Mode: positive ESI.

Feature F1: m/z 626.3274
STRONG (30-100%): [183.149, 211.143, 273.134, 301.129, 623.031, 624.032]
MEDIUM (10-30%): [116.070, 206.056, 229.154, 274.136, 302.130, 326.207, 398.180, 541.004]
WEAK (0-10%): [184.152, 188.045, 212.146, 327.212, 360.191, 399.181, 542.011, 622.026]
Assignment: C31H44N7O7+; most likely C31H43N7O7 as [M+H]+. No structure assigned. Observed at 281 s.
Peaks:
- 229.154 = C11H21N2O3+
- 211.143 = C11H19N2O2+
- 206.056 = C9H8N3O3+
- 188.045 = C9H6N3O2+
- 183.149 = C10H19N2O+
- 116.070 = C5H10NO2+

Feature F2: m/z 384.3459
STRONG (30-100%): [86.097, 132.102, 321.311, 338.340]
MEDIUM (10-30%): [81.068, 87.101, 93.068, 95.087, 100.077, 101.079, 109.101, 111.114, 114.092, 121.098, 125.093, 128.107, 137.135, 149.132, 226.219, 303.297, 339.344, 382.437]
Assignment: The ion is C23H46NO3+. Class: Carboxylic acids and derivatives. Observed at 523 s.
Peaks:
- 338.340 = C22H44NO+ loss of CH2O2
- 226.219 = C14H28NO+ loss of C9H18O2
- 149.132 = C11H17+
- 132.102 = C6H14NO2+
- 128.107 = C7H14NO+
- 114.092 = C6H12NO+
- 109.101 = C8H13+
- 100.077 = C5H10NO+
- 95.087 = C7H11+
- 93.068 = C7H9+
- 86.097 = C5H12N+
- 81.068 = C6H9+

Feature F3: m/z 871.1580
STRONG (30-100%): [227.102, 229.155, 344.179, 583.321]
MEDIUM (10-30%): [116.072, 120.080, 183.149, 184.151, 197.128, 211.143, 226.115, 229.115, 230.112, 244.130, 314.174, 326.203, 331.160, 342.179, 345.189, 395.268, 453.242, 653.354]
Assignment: Unassigned. Observed at 276 s.

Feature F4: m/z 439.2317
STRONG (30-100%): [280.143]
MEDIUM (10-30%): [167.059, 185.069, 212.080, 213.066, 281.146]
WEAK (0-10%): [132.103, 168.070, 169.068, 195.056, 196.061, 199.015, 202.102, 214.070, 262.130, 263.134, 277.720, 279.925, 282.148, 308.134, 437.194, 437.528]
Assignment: C24H31N4O4+; most likely C24H30N4O4 as [M+H]+. No structure assigned. Class: Carboxylic acids and derivatives. Observed at 379 s.
Peaks:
- 280.143 = C17H18N3O+ loss of C7H13NO3
- 213.066 = C12H9N2O2+
- 212.080 = C12H10N3O+
- 195.056 = C12H7N2O+

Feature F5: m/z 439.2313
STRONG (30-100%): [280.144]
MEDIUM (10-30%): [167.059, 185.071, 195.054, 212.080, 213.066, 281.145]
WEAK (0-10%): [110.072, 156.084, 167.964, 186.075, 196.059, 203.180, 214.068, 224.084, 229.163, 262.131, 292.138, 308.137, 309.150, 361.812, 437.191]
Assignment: C24H31N4O4+; most likely C24H30N4O4 as [M+H]+. No structure assigned. Class: Carboxylic acids and derivatives. Observed at 380 s.
Peaks:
- 308.137 = C18H18N3O2+ loss of C6H13NO2
- 280.144 = C17H18N3O+ loss of C7H13NO3
- 213.066 = C12H9N2O2+
- 212.080 = C12H10N3O+
- 195.054 = C12H7N2O+
- 185.071 = C11H9N2O+
- 167.059 = C11H7N2+

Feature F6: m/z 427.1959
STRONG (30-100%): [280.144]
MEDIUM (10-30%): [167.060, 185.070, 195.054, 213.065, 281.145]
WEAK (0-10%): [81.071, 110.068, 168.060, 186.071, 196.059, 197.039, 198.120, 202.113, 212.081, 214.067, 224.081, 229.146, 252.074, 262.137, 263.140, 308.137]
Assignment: C22H27N4O5+; most likely C22H26N4O5 as [M+H]+. No structure assigned. Class: Carboxylic acids and derivatives. Observed at 324 s.
Candidates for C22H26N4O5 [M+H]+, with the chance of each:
- CC(C)CC(NC(=O)c1cc2c(cn1)[nH]c1ccccc12)C(=O)NC(C(=O)O)C(C)O (0.30)
- CCC(C)C(NC(=O)c1cc2c(cn1)[nH]c1ccccc12)C(=O)NC(C(=O)O)C(C)O (0.29)
- something else (0.41)
Peaks:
- 280.144 = C17H18N3O+ loss of C5H9NO4
- 213.065 = C12H9N2O2+
- 212.081 = C12H10N3O+
- 185.070 = C11H9N2O+
- 167.060 = C11H7N2+

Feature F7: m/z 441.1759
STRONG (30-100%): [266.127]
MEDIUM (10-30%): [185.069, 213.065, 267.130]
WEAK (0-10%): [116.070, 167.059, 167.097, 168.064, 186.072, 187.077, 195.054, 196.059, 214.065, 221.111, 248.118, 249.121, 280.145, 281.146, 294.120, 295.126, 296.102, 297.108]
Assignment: C22H25N4O6+; most likely C22H24N4O6 as [M+H]+. No structure assigned. Class: Carboxylic acids and derivatives. Observed at 302 s.
Candidates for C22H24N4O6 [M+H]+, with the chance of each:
- CC(C)C(NC(=O)c1cc2c(cn1)[nH]c1ccccc12)C(=O)NC(CCC(=O)O)C(=O)O (in silico) (0.22)
- something else (0.78)
Peaks:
- 296.102 = C16H14N3O3+ loss of C6H11NO3
- 280.145 = C17H18N3O+ loss of C5H7NO5
- 266.127 = C16H16N3O+ loss of C6H9NO5
- 248.118 = C16H14N3+ loss of C6H11NO6
- 213.065 = C12H9N2O2+
- 195.054 = C12H7N2O+
- 185.069 = C11H9N2O+
- 167.059 = C11H7N2+

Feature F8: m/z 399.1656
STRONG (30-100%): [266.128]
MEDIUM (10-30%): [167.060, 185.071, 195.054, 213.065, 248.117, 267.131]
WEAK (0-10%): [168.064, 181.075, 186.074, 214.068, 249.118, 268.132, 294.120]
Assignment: C20H23N4O5+; most likely C20H22N4O5 as [M+H]+. No structure assigned. Observed at 296 s.
Candidates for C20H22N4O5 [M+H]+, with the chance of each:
- CC(C)C(NC(=O)c1cc2c(cn1)[nH]c1ccccc12)C(=O)NC(CO)C(=O)O (in silico) (0.20)
- something else (0.80)
Peaks:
- 266.128 = C16H16N3O+ loss of C4H7NO4
- 248.117 = C16H14N3+ loss of C4H9NO5
- 213.065 = C12H9N2O2+ loss of C8H14N2O3
- 195.054 = C12H7N2O+
- 185.071 = C11H9N2O+
- 167.060 = C11H7N2+

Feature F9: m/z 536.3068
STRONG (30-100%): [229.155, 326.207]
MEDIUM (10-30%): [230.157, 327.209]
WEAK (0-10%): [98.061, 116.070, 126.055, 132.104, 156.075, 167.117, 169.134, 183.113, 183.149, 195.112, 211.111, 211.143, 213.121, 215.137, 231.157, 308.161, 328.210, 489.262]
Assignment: C26H42N5O7+; most likely C26H41N5O7 as [M+H]+. No structure assigned. Class: Polypeptides. Observed at 241 s.
Candidates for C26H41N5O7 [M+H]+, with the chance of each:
- CCC(C)C(NC(=O)C1CCCN1C(=O)C1CCCN1C(=O)C(NC(=O)C1CCC(=O)N1)C(C)C)C(=O)O (in silico) (0.10)
- CC(C)CC(NC(=O)C1CCCN1C(=O)C1CCCN1C(=O)C(NC(=O)C1CCC(=O)N1)C(C)C)C(=O)O (in silico) (0.06)
- something else (0.84)
Peaks:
- 229.155 = C11H21N2O3+
- 195.112 = C10H15N2O2+
- 183.113 = C9H15N2O2+
- 126.055 = C6H8NO2+

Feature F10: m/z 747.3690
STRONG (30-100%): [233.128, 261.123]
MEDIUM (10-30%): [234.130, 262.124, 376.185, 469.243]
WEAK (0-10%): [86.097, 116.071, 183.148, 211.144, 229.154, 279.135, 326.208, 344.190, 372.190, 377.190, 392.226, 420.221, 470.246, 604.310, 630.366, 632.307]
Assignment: C39H51N6O9+; most likely C39H50N6O9 as [M+H]+. No structure assigned. Class: Polypeptides. Observed at 256 s.
Peaks:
- 632.307 = C34H42N5O7+ loss of C5H9NO2
- 604.310 = C33H42N5O6+ loss of C6H9NO3
- 326.208 = C16H28N3O4+
- 261.123 = C14H17N2O3+
- 233.128 = C13H17N2O2+
- 229.154 = C11H21N2O3+
- 211.144 = C11H19N2O2+
- 183.148 = C10H19N2O+
- 116.071 = C5H10NO2+
- 86.097 = C5H12N+

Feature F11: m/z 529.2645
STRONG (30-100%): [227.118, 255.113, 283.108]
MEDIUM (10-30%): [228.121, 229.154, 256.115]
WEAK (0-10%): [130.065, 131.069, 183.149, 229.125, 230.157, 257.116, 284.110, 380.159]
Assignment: The ion is C27H37N4O7+. Another ion of the same compound would help confirm this. Observed at 266 s.
Peaks:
- 283.108 = C16H15N2O3+
- 255.113 = C15H15N2O2+
- 229.154 = C11H21N2O3+
- 227.118 = C14H15N2O+
- 130.065 = C9H8N+

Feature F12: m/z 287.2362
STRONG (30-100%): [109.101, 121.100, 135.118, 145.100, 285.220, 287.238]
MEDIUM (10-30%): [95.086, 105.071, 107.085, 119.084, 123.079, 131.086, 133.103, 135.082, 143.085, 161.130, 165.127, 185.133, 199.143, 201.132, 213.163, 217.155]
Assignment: The ion is C20H31O+. Observed at 501 s.
Peaks:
- 287.238 = precursor
- 213.163 = C16H21+ loss of C4H10O
- 185.133 = C14H17+ loss of C6H14O
- 165.127 = C11H17O+ loss of C9H14
- 145.100 = C11H13+ loss of C9H18O
- 143.085 = C11H11+ loss of C9H20O
- 135.118 = C10H15+ loss of C10H16O
- 135.082 = C9H11O+ loss of C11H20
- 133.103 = C10H13+ loss of C10H18O
- 131.086 = C10H11+ loss of C10H20O
- 123.079 = C8H11O+ loss of C12H20
- 121.100 = C9H13+ loss of C11H18O
- 119.084 = C9H11+ loss of C11H20O
- 109.101 = C8H13+ loss of C12H18O
- 107.085 = C8H11+ loss of C12H20O
- 105.071 = C8H9+ loss of C12H22O
- 95.086 = C7H11+ loss of C13H20O

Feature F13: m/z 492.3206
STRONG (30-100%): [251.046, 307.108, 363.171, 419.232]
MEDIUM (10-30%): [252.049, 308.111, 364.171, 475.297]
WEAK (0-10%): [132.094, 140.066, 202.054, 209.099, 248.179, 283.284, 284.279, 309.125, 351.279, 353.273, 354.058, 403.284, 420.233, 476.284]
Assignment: The ion is C28H47NO4P+. Class: Organic phosphoric acids and derivatives. Observed at 490 s.
Peaks:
- 475.297 = C28H44O4P+ loss of NH3
- 419.232 = C24H36O4P+ loss of C4H11N
- 364.171 = C19H27NO4P+ loss of C9H20
- 363.171 = C20H28O4P+ loss of C8H19N
- 309.125 = C16H22O4P+ loss of C12H25N
- 307.108 = C16H20O4P+ loss of C12H27N
- 251.046 = C12H12O4P+

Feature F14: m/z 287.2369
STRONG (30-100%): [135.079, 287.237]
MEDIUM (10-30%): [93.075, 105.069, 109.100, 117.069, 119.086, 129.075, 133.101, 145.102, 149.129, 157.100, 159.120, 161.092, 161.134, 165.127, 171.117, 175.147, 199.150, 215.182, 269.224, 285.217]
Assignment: The ion is C20H31O+. Observed at 512 s.
Peaks:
- 287.237 = precursor
- 269.224 = C20H29+ loss of H2O
- 215.182 = C16H23+ loss of C4H8O
- 199.150 = C15H19+ loss of C5H12O
- 175.147 = C13H19+ loss of C7H12O
- 171.117 = C13H15+ loss of C7H16O
- 165.127 = C11H17O+ loss of C9H14
- 161.134 = C12H17+ loss of C8H14O
- 157.100 = C12H13+ loss of C8H18O
- 145.102 = C11H13+ loss of C9H18O
- 135.079 = C9H11O+ loss of C11H20
- 133.101 = C10H13+ loss of C10H18O
- 119.086 = C9H11+ loss of C11H20O
- 117.069 = C9H9+ loss of C11H22O
- 109.100 = C8H13+ loss of C12H18O
- 105.069 = C8H9+ loss of C12H22O

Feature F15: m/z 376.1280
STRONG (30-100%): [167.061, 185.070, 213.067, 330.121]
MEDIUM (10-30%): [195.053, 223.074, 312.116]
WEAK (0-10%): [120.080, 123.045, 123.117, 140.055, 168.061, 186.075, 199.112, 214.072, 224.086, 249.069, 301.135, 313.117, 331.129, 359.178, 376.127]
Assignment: C21H18N3O4+; most likely C21H17N3O4 as [M+H]+. No structure assigned. Observed at 313 s.
Candidates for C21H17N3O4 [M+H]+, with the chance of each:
- O=C(NC(Cc1ccc(O)cc1)C(=O)O)c1cc2c(cn1)[nH]c1ccccc12 (0.17)
- O=C(NC(Cc1ccc(O)cc1)C(=O)O)c1nccc2c1[nH]c1ccccc12 (in silico) (0.16)
- something else (0.67)
Peaks:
- 376.127 = precursor
- 330.121 = C20H16N3O2+ loss of CH2O2
- 312.116 = C20H14N3O+ loss of CH2O2 + H2O
- 301.135 = C20H17N2O+ loss of CHNO3
- 213.067 = C12H9N2O2+ loss of C9H9NO2
- 185.070 = C11H9N2O+ loss of C10H9NO3
- 167.061 = C11H7N2+
- 123.045 = C7H7O2+
- 120.080 = C8H10N+

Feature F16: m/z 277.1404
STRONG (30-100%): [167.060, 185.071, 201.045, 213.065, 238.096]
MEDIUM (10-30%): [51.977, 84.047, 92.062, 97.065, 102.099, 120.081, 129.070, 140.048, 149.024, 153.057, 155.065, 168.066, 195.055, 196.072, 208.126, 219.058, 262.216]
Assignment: Unassigned. Observed at 309 s.

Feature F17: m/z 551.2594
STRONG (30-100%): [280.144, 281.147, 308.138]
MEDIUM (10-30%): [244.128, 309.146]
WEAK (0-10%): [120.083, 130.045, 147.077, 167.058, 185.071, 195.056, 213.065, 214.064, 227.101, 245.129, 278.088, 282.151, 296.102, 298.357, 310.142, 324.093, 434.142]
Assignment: C28H35N6O6+; most likely C28H34N6O6 as [M+H]+. No structure assigned. Class: Carboxylic acids and derivatives. Observed at 309 s.
Peaks:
- 324.093 = C12H14N5O6+
- 195.056 = C12H7N2O+
- 185.071 = C11H9N2O+

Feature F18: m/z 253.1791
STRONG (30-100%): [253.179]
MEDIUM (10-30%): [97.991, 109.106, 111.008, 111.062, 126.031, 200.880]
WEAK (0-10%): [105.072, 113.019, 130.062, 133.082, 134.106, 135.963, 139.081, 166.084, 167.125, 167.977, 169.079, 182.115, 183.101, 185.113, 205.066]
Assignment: No confident match or formula. Observed at 402 s.

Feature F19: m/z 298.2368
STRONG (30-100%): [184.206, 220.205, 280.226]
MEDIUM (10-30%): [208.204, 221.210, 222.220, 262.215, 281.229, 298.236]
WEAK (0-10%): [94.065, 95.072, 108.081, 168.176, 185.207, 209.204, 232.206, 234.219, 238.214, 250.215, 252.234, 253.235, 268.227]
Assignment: The ion is C17H32NO3+. Observed at 281 s.
Peaks:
- 298.236 = precursor
- 280.226 = C17H30NO2+ loss of H2O
- 262.215 = C17H28NO+ loss of 2 H2O
- 252.234 = C16H30NO+ loss of CH2O2
- 250.215 = C16H28NO+ loss of CH4O2
- 222.220 = C15H28N+ loss of C2H4O3
- 220.205 = C15H26N+ loss of C2H6O3
- 208.204 = C14H26N+ loss of C3H6O3
- 184.206 = C12H26N+ loss of C5H6O3
- 168.176 = C11H22N+ loss of C6H10O3
- 108.081 = C7H10N+ loss of C10H22O3
- 94.065 = C6H8N+

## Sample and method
Source given for the study: environmental samples
Instrument: maXis
Preparation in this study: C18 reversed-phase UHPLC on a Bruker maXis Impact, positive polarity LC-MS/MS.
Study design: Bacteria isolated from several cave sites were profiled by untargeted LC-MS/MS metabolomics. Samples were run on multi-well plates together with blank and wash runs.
Material: bacterial isolate
Setting: cave
Project: Cave Bacteria Metabolic Profiling
Accession: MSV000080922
